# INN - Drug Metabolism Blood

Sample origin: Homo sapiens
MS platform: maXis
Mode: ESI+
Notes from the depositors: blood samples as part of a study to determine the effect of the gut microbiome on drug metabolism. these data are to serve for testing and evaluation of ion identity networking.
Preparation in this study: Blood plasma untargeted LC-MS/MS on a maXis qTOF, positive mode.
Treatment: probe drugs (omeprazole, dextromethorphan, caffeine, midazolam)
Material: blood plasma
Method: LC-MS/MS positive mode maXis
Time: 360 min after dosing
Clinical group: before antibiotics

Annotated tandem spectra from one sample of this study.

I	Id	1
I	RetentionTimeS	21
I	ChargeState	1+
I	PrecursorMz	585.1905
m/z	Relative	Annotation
132.0657	3
160.0600	32	C6H10NO4+
247.0888	4
293.0995	100
294.0998	12
295.1032	2
//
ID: Composition C20H33N4O16+; not identified further. Likely class: Carboxylic acids and derivatives. (p = 0.98)

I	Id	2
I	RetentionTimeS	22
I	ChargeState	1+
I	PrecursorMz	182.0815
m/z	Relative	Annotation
91.0535	2	C7H7+ (C2H5NO3 lost)
119.0476	8	C8H7O+ (CH5NO2 lost)
123.0444	28	C7H7O2+ (C2H5NO lost)
136.0754	92	C8H10NO+ (CH2O2 lost)
137.0810	8
147.0445	9	C9H7O2+ (H2O + NH3 lost)
165.0550	100	C9H9O3+ (NH3 lost)
166.0585	8
182.0824	35	precursor
//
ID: [M+H]+, C9H11NO3, NC(Cc1ccc(O)cc1)C(=O)O, Tyrosine [level 2] Stereochemistry is not determined. Compound class: Organic acids and derivatives > Carboxylic acids and derivatives.

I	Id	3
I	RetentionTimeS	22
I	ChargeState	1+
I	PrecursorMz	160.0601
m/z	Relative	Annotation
102.0516	5
114.0549	35	C5H8NO2+ (CH2O2 lost)
132.0643	100	C5H10NO3+ (CO lost)
133.0598	6
160.0621	88	precursor
//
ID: Composition C6H10NO4+; not identified further. Possibly formed in the source. (p = 0.99)

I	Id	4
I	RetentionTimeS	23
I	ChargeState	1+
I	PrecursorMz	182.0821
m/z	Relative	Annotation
119.0495	11	C8H7O+ (CH5NO2 lost)
121.0657	3
123.0443	19	C7H7O2+ (C2H5NO lost)
136.0755	100	C8H10NO+ (CH2O2 lost)
137.0803	5
147.0428	19	C9H7O2+ (H2O + NH3 lost)
165.0551	82	C9H9O3+ (NH3 lost)
166.0586	7
182.0832	36	precursor
//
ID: C9H11NO3, seen as [M+H]+. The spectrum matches Tyrosine, NC(Cc1ccc(O)cc1)C(=O)O (MSI level 2). Regioisomers cannot be ruled out by MS2. Belongs to Organic acids and derivatives > Carboxylic acids and derivatives.

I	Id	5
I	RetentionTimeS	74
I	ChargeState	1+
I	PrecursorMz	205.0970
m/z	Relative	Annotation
105.9368	5
132.0833	6
144.0815	12	C10H10N+ (CH3NO2 lost)
146.0606	59	C9H8NO+ (C2H5NO lost)
147.0590	4
159.0914	12	C10H11N2+ (CH2O2 lost)
170.9952	4
188.0427	5
188.0703	100	C11H10NO2+ (NH3 lost)
190.0810	7
//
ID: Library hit: Tryptophan; C11H12N2O2; [M+H]+; NC(Cc1c[nH]c2ccccc12)C(=O)O. Alternative with the same formula: O=C(O)CNCc1c[nH]c2ccccc12. (Indoles and derivatives)

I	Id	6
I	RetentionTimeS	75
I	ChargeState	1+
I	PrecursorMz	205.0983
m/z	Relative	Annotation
77.8782	3
145.0892	2
146.0376	3
146.0610	35	C9H8NO+ (C2H5NO lost)
147.0592	4
160.0779	2
170.0610	4	C11H8NO+ (H2O + NH3 lost)
188.0709	100	C11H10NO2+ (NH3 lost)
189.0763	11
205.0963	14	precursor
//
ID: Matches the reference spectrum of Tryptophan. Formula C11H12N2O2, ion [M+H]+, structure NC(Cc1c[nH]c2ccccc12)C(=O)O. The isomer O=C(O)CNCc1c[nH]c2ccccc12 fits about as well. Belongs to Organoheterocyclic compounds > Indoles and derivatives.

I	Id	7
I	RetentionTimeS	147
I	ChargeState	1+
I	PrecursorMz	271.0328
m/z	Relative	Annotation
92.0488	3	C6H6N+ (*c1ccc(N)cc1)
108.0442	10	C6H6NO+
116.0282	4	C3H6N3S+
156.0119	100	C6H6NO2S+ (*S(=O)(=O)c1ccc(N)cc1)
157.0156	11
158.0061	2
177.9773	2
271.0338	48	precursor
//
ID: Putatively sulfamethizole (C9H10N4O2S2, [M+H]+): Cc1nnc(NS(=O)(=O)c2ccc(N)cc2)s1. (Benzenoids / Benzene and substituted derivatives)

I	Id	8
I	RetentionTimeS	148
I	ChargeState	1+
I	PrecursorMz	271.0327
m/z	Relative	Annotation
92.0491	3	C6H6N+ (*c1ccc(N)cc1)
108.0443	10	C6H6NO+
156.0118	100	C6H6NO2S+ (*S(=O)(=O)c1ccc(N)cc1)
157.0137	5
158.0086	3	C6H8NS2+
271.0330	38	precursor
//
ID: Level 2: sulfamethizole | C9H10N4O2S2 | [M+H]+ | Cc1nnc(NS(=O)(=O)c2ccc(N)cc2)s1. Compound class: Benzenoids > Benzene and substituted derivatives.

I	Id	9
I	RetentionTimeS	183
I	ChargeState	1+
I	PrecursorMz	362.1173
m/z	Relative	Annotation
149.0713	18	C8H9N2O+ (*c1nc2ccc(OC)cc2[nH]1)
150.0913	16	C9H12NO+ (*Cc1ncc(C)c(OC)c1C)
151.0964	4
166.0835	9	C4H12N3O4+
168.0999	16
180.0356	3
195.0251	6
292.9196	3
298.1549	16	C17H20N3O2+ (O2S lost)
362.1198	100	precursor
//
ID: Omeprazole sulfone, COc1ccc2nc(S(=O)(=O)Cc3ncc(C)c(OC)c3C)[nH]c2c1; C17H19N3O4S, [M+H]+. No standard was run. Likely class: Benzimidazoles. (p = 0.90).
Chance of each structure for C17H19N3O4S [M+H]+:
  Omeprazole sulfone, COc1ccc2nc(S(=O)(=O)Cc3ncc(C)c(OC)c3C)[nH]c2c1: 90%
  not listed: 10%

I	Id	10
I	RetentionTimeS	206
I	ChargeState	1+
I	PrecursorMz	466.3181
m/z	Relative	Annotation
291.1246	18
318.2082	8	C19H28NO3+
319.2427	11	C24H31+
337.2519	24	C24H33O+
338.2566	16	C16H36NO6+
339.2595	8
412.2870	100	C26H38NO3+ (3 H2O lost)
413.2859	25	C23H41O6+ (C3H3N lost)
430.3010	29
431.2974	22
//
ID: Composition C26H44NO6+; not identified further. Likely class: Steroids and steroid derivatives. (p = 1.00).
Chance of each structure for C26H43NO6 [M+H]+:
  glycocholic acid, CC(CCC(=O)NCC(=O)O)C1CCC2C3C(O)CC4CC(O)CCC4(C)C3CC(O)C12C: 10%
  glycohyocholic acid, CC(CCC(=O)NCC(=O)O)C1CCC2C3C(O)C(O)C4CC(O)CCC4(C)C3CCC12C: 7%
  CC(CCC(=O)NCC(=O)O)C1CCC2C3(O)CCC4CC(O)CCC4(C)C3CC(O)C12C: 6%
  CC(CCC(=O)NCC(=O)O)C1CCC2C3CC(O)C4(O)CC(O)CCC4(C)C3CCC12C: 4%
  not listed: 73%

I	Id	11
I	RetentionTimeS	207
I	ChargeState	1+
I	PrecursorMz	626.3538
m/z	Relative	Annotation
339.2679	18	C24H35O+
414.3038	56	C26H40NO3+
415.3058	10
432.3131	100	C26H42NO4+
433.3146	24
450.3187	56	C26H44NO5+
623.0303	87
623.3956	32
624.0377	33
624.3979	20
//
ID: Ion C32H52NO11+, likely [M+H]+ of C32H51NO11; structure open. Likely class: Steroids and steroid derivatives. (p = 0.95).
Chance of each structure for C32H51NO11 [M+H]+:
  Glycochenodeoxycholic acid 3-glucuronide, CC(CCC(=O)NCC(=O)O)C1CCC2C3C(O)CC4CC(OC5OC(C(=O)O)C(O)C(O)C5O)CCC4(C)C3CCC12C: 24%
  CC(CCC(=O)NCC(=O)O)C1CCC2C3CCC4CC(OC5OC(C(=O)O)C(O)C(O)C5O)CCC4(C)C3CC(O)C12C (in silico): 5%
  not listed: 71%

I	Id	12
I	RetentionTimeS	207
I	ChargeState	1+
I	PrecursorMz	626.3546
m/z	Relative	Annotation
339.2689	18	C24H35O+
414.3029	46	C26H40NO3+
415.3089	10
432.3114	100	C26H42NO4+
433.3188	32
450.3203	34	C26H44NO5+
451.3238	16
623.0300	74
623.3987	27
624.0370	26
//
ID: Ion C32H52NO11+, likely [M+H]+ of C32H51NO11; structure open. Likely class: Steroids and steroid derivatives. (p = 0.96).
Chance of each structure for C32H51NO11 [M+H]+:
  Glycochenodeoxycholic acid 3-glucuronide, CC(CCC(=O)NCC(=O)O)C1CCC2C3C(O)CC4CC(OC5OC(C(=O)O)C(O)C(O)C5O)CCC4(C)C3CCC12C: 24%
  CC(CCC(=O)NCC(=O)O)C1CCC2C3CCC4CC(OC5OC(C(=O)O)C(O)C(O)C5O)CCC4(C)C3CC(O)C12C (in silico): 5%
  not listed: 71%

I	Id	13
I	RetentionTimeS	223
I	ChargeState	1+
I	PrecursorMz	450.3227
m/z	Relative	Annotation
148.1170	8
175.1485	15	C13H19+
201.1575	8
215.1783	9	C16H23+
321.2587	17	C24H33+
339.2692	30	C24H35O+
414.3008	100	C26H40NO3+ (2 H2O lost)
415.2990	33
417.3201	10
432.3120	39	C26H42NO4+ (H2O lost)
//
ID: Glycoursodeoxycholic acid, CC(CCC(=O)NCC(=O)O)C1CCC2C3C(O)CC4CC(O)CCC4(C)C3CCC12C or a close isomer (C26H43NO5, [M+H]+). Likely class: Steroids and steroid derivatives. (p = 0.94)

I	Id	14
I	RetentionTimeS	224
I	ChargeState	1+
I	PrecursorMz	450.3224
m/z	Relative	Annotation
161.1329	6	C12H17+
201.1658	4	C15H21+
215.1783	5	C16H23+
321.2573	7	C24H33+
339.2693	17	C24H35O+
414.3006	100	C26H40NO3+ (2 H2O lost)
415.3083	29
416.3093	4
432.3085	17	C26H42NO4+ (H2O lost)
433.3121	11
//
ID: Neutral formula C26H43NO5 ([M+H]+); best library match Glycoursodeoxycholic acid, SMILES CC(CCC(=O)NCC(=O)O)C1CCC2C3C(O)CC4CC(O)CCC4(C)C3CCC12C. The spectrum does not separate it from Glycohyodeoxycholic acid (CC(CCC(=O)NCC(=O)O)C1CCC2C3CC(O)C4CC(O)CCC4(C)C3CCC12C). Compound class: Steroids and steroid derivatives.

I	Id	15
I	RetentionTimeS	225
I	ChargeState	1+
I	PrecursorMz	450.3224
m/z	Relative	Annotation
175.1466	3
201.1611	3
321.2604	4
339.2701	12	C24H35O+
340.2700	3
414.3017	100	C26H40NO3+ (2 H2O lost)
415.3047	30
416.3109	3
432.3129	20	C26H42NO4+ (H2O lost)
433.3117	3
//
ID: Level 2: Glycoursodeoxycholic acid | C26H43NO5 | [M+H]+ | CC(CCC(=O)NCC(=O)O)C1CCC2C3C(O)CC4CC(O)CCC4(C)C3CCC12C The isomer Glycohyodeoxycholic acid (CC(CCC(=O)NCC(=O)O)C1CCC2C3CC(O)C4CC(O)CCC4(C)C3CCC12C) fits about as well. Compound class: Steroids and steroid derivatives.

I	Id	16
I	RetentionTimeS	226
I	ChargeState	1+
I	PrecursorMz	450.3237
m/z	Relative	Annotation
201.1638	4	C15H21+
215.1838	5
278.1740	4
339.2699	18	C24H35O+
414.3013	100	C26H40NO3+ (2 H2O lost)
415.3038	29
416.3082	4
432.3120	7	C26H42NO4+ (H2O lost)
433.3155	9
447.7726	4
//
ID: Glycoursodeoxycholic acid, CC(CCC(=O)NCC(=O)O)C1CCC2C3C(O)CC4CC(O)CCC4(C)C3CCC12C or a close isomer (C26H43NO5, [M+H]+). Likely class: Steroids and steroid derivatives. (p = 0.97)

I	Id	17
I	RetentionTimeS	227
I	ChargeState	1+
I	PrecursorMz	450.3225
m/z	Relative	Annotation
215.1808	4	C16H23+
229.1554	4
321.2562	4	C24H33+
339.2680	14	C24H35O+
340.2712	4
414.3024	100	C26H40NO3+ (2 H2O lost)
415.3024	25
432.3097	10	C26H42NO4+ (H2O lost)
433.3150	5
450.3225	4	precursor
//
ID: C26H43NO5, [M+H]+: Glycoursodeoxycholic acid or an isomer (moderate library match). CC(CCC(=O)NCC(=O)O)C1CCC2C3C(O)CC4CC(O)CCC4(C)C3CCC12C Alternative with the same formula: Glycohyodeoxycholic acid (CC(CCC(=O)NCC(=O)O)C1CCC2C3CC(O)C4CC(O)CCC4(C)C3CCC12C). Belongs to Lipids and lipid-like molecules / Steroids and steroid derivatives.

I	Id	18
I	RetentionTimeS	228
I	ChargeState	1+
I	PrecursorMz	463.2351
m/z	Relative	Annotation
86.0316	15
141.0180	56	C6H5O4+
173.0549	14
191.1070	67	C12H15O2+
205.1236	63	C13H17O2+
217.1228	40	C14H17O2+
287.2029	100	C19H27O2+
288.2042	48
367.1379	16	C18H23O8+ (C7H12 lost)
463.2408	40
//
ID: Composition C25H35O8+; not identified further. (p = 0.97)

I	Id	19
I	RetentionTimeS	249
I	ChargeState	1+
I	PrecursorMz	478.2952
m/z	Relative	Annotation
93.0673	10
167.1128	11
180.1112	11
216.1341	16
290.9167	11
307.2811	14
337.2732	100	C21H37O3+
412.0265	14
426.2989	10
476.2892	16
//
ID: Lipid: LPE 18:2 (C23H44NO7P, [M+H]+).

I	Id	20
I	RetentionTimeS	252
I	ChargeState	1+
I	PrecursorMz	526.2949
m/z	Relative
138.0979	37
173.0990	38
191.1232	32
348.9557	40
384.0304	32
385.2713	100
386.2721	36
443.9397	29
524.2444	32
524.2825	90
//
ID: lysophosphatidylethanolamine; LPE 22:6; C27H44NO7P; [M+H]+. Double-bond position and branching are not determined.

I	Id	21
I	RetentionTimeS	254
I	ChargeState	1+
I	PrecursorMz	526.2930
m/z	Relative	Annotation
173.0210	23	C3H10O6P+
215.1755	12
385.2746	90	C25H37O3+
386.2766	16
401.2726	17	C25H37O4+
481.2354	83	C25H38O7P+ (C2H7N lost)
482.2388	18
508.2867	15	C27H43NO6P+ (H2O lost)
524.2816	68
526.2925	100	precursor
//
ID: Level 3: LPE 22:6 | C27H44NO7P | [M+H]+.

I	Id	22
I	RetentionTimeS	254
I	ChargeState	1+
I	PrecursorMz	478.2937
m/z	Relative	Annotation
173.0210	7	C3H10O6P+
199.0596	5
306.2756	16	C20H36NO+
337.2215	5
337.2721	100	C21H37O3+
338.2787	25	C17H41NO3P+
339.2787	5
460.2841	8	C23H43NO6P+ (H2O lost)
461.2774	5
478.2911	37	precursor
//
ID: LPE 18:2, C23H44NO7P, [M+H]+; lysophosphatidylethanolamine by its class-specific fragments.

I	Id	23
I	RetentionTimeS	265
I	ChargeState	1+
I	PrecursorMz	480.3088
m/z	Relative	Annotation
133.0838	15
153.1287	11	C10H17O+
173.0324	12
216.0630	10
339.2345	11
339.2896	100	C21H39O3+
340.2933	27
396.9207	11
462.3008	31	C23H45NO6P+ (H2O lost)
480.3054	65	precursor
//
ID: lysophosphatidylethanolamine; LPE 18:1; C23H46NO7P; [M+H]+.

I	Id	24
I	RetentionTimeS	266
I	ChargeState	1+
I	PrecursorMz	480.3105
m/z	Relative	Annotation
191.9462	10
198.0481	11
280.8965	12
287.1433	9
339.2909	100	C21H39O3+
340.2877	27	C20H38NO3+
367.1881	10	C16H32O7P+
462.2948	20	C23H45NO6P+ (H2O lost)
463.3024	17
480.3091	39	precursor
//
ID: LPE 18:1, C23H46NO7P, [M+H]+; lysophosphatidylethanolamine by its class-specific fragments.

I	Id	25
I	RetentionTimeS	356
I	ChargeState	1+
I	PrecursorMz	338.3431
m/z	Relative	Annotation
81.0693	5	C6H9+
83.0855	5	C6H11+
95.0860	4	C7H11+
97.1002	7	C7H13+
109.1014	5	C8H13+
142.1230	4	C8H16NO+
149.1317	4	C11H17+
303.3054	9	C22H39+ (H2O + NH3 lost)
321.3169	22	C22H41O+ (NH3 lost)
338.3432	100	precursor
//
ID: Lipid FA 22:1 amide (C22H43NO, [M+H]+), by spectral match. (fatty acid amide)

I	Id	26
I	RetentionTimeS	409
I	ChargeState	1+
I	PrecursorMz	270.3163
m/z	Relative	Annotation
139.1490	7	C10H19+
186.2232	15	C12H28N+ (C6H12 lost)
243.1063	8
270.3181	100	precursor
//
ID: Composition C18H40N+; not identified further. Likely class: Organonitrogen compounds. (p = 0.91)
